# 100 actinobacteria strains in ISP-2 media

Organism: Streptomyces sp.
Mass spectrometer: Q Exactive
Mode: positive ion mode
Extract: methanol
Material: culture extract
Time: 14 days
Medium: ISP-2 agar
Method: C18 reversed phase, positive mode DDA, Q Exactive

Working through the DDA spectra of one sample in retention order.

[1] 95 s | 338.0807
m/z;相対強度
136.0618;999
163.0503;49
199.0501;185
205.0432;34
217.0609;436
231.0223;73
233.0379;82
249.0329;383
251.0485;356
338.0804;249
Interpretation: Not annotated.

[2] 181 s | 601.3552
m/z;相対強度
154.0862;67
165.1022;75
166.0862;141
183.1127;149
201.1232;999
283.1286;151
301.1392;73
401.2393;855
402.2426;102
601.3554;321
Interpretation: Putatively deferrioxamine E (C27H48N6O9, [M+H]+): O=C1CCC(=O)N(O)CCCCCNC(=O)CCC(=O)N(O)CCCCCNC(=O)CCC(=O)N(O)CCCCCN1.
Peak assignments: 154.0862 C8H12NO2+; 165.1022 C9H13N2O+; 166.0862 C9H12NO2+; 183.1127 C9H15N2O2+; 401.2393 C18H33N4O6+; 601.3554 C27H49N6O9+ precursor

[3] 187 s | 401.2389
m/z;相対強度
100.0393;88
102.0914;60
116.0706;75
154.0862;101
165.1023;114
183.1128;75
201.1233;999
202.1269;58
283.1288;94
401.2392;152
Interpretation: Level 3: C18H32N4O6 | [M+H]+ | Bisucaberin or isomer | O=C1CCC(=O)N(O)CCCCCNC(=O)CCC(=O)N(O)CCCCCN1. (Phenylpropanoids and polyketides / Macrolactams).
Peak assignments: 100.0393 C4H6NO2+; 154.0862 C8H12NO2+; 165.1023 C9H13N2O+; 183.1128 C9H15N2O2+; 283.1288 C13H19N2O5+; 401.2392 C18H33N4O6+ precursor
